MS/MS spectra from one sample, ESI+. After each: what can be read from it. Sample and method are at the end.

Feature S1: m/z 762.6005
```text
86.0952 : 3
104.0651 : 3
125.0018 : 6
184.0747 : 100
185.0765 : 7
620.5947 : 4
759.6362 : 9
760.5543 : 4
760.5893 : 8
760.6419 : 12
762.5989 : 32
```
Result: PC 34:0, C42H84NO8P, [M+H]+; phosphatidylcholine by its class-specific fragments. Retention 10.1 min.

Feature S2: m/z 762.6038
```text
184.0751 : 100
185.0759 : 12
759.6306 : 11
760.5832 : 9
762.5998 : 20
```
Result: Fragments are those of a phosphatidylcholine. Mass fits PC 34:0, C42H84NO8P, as [M+H]+. Only the total of carbons and double bonds is known. Retention 10.2 min.

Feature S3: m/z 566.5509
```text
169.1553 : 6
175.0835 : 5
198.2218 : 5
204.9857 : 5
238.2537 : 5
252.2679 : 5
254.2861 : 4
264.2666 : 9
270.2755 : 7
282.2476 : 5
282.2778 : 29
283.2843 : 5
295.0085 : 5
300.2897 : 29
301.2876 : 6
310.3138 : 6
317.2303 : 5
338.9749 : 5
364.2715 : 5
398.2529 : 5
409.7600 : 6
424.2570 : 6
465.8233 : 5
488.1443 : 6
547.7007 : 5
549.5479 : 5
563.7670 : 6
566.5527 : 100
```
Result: [M+H]+ of Cer 18:1;O2/18:0, C36H71NO3 (rule-based lipid annotation). Retention 9.2 min.
Peaks:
  198.2218 C13H28N+
  238.2537 C16H32N+
  252.2679 C17H34N+
  254.2861 C17H36N+
  264.2666 C18H34N+
  282.2778 C18H36NO+
  300.2897 C18H38NO2+
  301.2876 C22H37+
  566.5527 C36H72NO3+ precursor

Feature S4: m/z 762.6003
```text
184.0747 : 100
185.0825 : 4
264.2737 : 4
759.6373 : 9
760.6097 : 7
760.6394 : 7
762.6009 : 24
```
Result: Lipid: PC 34:0 (C42H84NO8P, [M+H]+). Retention 10.0 min.
Peaks:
  185.0825 C9H13O4+
  762.6009 C42H85NO8P+ precursor

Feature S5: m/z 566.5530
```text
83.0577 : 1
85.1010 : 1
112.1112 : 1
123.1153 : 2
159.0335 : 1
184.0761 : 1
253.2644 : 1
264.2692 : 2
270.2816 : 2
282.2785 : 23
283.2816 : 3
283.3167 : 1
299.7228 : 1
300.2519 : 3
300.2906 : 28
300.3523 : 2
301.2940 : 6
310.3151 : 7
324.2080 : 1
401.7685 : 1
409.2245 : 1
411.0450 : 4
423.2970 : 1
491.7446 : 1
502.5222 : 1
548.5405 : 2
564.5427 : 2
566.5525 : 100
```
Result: The ion is C36H72NO3+. (p = 1.00). Retention 10.4 min.
Peaks:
  85.1010 C6H13+
  112.1112 C7H14N+
  123.1153 C9H15+
  264.2692 C18H34N+
  270.2816 C17H36NO+
  282.2785 C18H36NO+
  300.2519 C17H34NO3+
  300.2906 C18H38NO2+
  548.5405 C36H70NO2+ (H2O lost)
  566.5525 C36H72NO3+ precursor

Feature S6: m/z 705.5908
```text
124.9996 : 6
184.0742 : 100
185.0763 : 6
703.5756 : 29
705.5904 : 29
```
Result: Level 3: SM 34:0;O2 | C39H81N2O6P | [M+H]+. Sum composition; the individual chains are not resolved. Retention 10.2 min.

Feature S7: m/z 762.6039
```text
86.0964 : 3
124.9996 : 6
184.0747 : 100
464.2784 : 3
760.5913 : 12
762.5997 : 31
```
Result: Fragments are those of a phosphatidylcholine. Mass fits PC 34:0, C42H84NO8P, as [M+H]+. Sum composition; the individual chains are not resolved. Retention 10.1 min.
Peaks:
  124.9996 C2H6O4P+
  762.5997 C42H85NO8P+ precursor

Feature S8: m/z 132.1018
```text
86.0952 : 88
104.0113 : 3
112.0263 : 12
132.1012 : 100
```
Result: Ion C6H14NO2+, likely [M+H]+ of C6H13NO2; structure open. Class: Carboxylic acids and derivatives. (p = 0.94). Retention 7.9 min.
Possible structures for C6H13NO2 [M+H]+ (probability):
  Isoleucine, CCC(C)C(N)C(=O)O 0.30
  Leucine, CC(C)CC(N)C(=O)O 0.04
  other 0.66
Peaks:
  86.0952 C5H12N+ (CH2O2 lost)
  132.1012 C6H14NO2+ precursor

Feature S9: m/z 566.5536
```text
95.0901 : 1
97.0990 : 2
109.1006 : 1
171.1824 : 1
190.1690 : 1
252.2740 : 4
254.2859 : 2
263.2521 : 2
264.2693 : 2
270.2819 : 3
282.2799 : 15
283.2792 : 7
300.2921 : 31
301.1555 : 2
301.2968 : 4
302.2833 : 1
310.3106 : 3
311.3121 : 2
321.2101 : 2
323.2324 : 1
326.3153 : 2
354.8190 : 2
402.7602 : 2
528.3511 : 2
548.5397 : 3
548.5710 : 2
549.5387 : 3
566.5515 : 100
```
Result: The ion is C36H72NO3+. (p = 1.00). Retention 10.4 min.
Peaks:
  109.1006 C8H13+
  254.2859 C17H36N+
  264.2693 C18H34N+
  282.2799 C18H36NO+
  300.2921 C18H38NO2+
  302.2833 C21H36N+
  310.3106 C20H40NO+
  548.5397 C36H70NO2+ (H2O lost)
  566.5515 C36H72NO3+ precursor

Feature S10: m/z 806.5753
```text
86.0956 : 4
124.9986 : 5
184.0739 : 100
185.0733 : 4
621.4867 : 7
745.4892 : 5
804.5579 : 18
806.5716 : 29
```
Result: Ion C46H81NO8P+, likely [M+H]+ of C46H80NO8P; structure open. Class: Glycerophospholipids. (p = 0.91). Retention 10.0 min.
Peaks:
  86.0956 C5H12N+
  124.9986 C2H6O4P+
  806.5716 C46H81NO8P+ precursor

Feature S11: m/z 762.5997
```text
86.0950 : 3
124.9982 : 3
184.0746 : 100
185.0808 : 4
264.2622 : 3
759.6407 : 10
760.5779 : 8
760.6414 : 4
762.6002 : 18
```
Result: PC 34:0, C42H84NO8P, [M+H]+; phosphatidylcholine by its class-specific fragments. Retention 10.0 min.

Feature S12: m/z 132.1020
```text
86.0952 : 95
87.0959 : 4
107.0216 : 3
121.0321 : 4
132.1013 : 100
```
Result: Ion C6H14NO2+, likely [M+H]+ of C6H13NO2; structure open. Class: Carboxylic acids and derivatives. (p = 0.99). Retention 8.4 min.
Possible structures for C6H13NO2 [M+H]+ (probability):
  Leucine, CC(C)CC(N)C(=O)O 0.34
  other 0.66
Peaks:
  86.0952 C5H12N+ (CH2O2 lost)
  132.1013 C6H14NO2+ precursor

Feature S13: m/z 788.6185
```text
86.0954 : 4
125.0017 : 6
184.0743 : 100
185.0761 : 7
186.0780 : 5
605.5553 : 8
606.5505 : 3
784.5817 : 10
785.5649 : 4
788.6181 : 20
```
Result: phosphatidylcholine; PC 36:1; C44H86NO8P; [M+H]+. Retention 10.1 min.
Peaks:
  605.5553 C39H73O4+
  788.6181 C44H87NO8P+ precursor

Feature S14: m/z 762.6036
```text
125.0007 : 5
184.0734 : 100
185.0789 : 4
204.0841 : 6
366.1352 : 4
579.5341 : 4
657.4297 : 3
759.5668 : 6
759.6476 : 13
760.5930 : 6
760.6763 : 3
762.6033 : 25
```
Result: [M+H]+ of PC 34:0, C42H84NO8P (rule-based lipid annotation). Only the total of carbons and double bonds is known. Retention 9.9 min.
Peaks:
  125.0007 C2H6O4P+
  184.0734 C5H15NO4P+
  579.5341 C37H71O4+
  762.6033 C42H85NO8P+ precursor

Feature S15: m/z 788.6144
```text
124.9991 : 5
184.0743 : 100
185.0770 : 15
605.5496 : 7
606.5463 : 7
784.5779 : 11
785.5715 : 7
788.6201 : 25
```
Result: Lipid: PC 36:1 (C44H86NO8P, [M+H]+). Retention 10.1 min.
Peaks:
  124.9991 C2H6O4P+
  605.5496 C39H73O4+
  606.5463 C38H72NO4+
  788.6201 C44H87NO8P+ precursor

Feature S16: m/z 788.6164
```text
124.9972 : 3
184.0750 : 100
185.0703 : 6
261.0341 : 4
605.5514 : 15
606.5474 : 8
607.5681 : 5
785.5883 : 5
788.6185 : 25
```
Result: [M+H]+ of PC 36:1, C44H86NO8P (rule-based lipid annotation). Retention 9.5 min.
Peaks:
  605.5514 C39H73O4+
  606.5474 C38H72NO4+
  607.5681 C39H75O4+
  788.6185 C44H87NO8P+ precursor

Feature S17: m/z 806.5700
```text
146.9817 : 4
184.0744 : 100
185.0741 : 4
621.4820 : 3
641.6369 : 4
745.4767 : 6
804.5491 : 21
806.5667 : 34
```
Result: Ion C46H81NO8P+, likely [M+H]+ of C46H80NO8P; structure open. Class: Glycerophospholipids. (p = 0.92). Retention 10.0 min.

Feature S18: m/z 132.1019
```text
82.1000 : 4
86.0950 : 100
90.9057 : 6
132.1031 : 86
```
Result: Ion C6H14NO2+, likely [M+H]+ of C6H13NO2; structure open. Class: Carboxylic acids and derivatives. (p = 0.98). Retention 8.1 min.
Possible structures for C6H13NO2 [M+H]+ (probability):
  2-(propylamino)propanoic acid, CCCNC(C)C(=O)O 0.07
  Leucine, CC(C)CC(N)C(=O)O 0.07
  other 0.86
Peaks:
  86.0950 C5H12N+ (CH2O2 lost)
  132.1031 C6H14NO2+ precursor

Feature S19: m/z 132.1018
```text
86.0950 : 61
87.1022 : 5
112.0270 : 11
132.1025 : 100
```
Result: Ion C6H14NO2+, likely [M+H]+ of C6H13NO2; structure open. Class: Carboxylic acids and derivatives. (p = 0.99). Retention 8.1 min.
Possible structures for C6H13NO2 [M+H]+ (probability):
  Leucine, CC(C)CC(N)C(=O)O 0.45
  Isoleucine, CCC(C)C(N)C(=O)O 0.09
  other 0.46
Peaks:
  86.0950 C5H12N+ (CH2O2 lost)
  132.1025 C6H14NO2+ precursor

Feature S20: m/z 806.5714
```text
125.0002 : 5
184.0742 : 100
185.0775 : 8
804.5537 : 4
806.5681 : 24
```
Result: [M+H]+ of PC 38:6, C46H80NO8P (rule-based lipid annotation). Retention 9.7 min.
Peaks:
  125.0002 C2H6O4P+
  806.5681 C46H81NO8P+ precursor

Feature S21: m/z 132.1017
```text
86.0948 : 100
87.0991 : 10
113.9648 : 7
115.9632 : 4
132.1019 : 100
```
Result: Ion C6H14NO2+, likely [M+H]+ of C6H13NO2; structure open. Class: Carboxylic acids and derivatives. (p = 0.97). Retention 9.7 min.
Possible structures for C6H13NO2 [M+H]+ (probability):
  Leucine, CC(C)CC(N)C(=O)O 0.34
  other 0.66
Peaks:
  86.0948 C5H12N+ (CH2O2 lost)
  132.1019 C6H14NO2+ precursor

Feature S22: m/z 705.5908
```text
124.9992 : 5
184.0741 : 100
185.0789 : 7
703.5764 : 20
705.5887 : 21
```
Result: sphingomyelin; SM 34:0;O2; C39H81N2O6P; [M+H]+. Retention 10.1 min.

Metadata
Instrument: maXis
Run type: blank
Data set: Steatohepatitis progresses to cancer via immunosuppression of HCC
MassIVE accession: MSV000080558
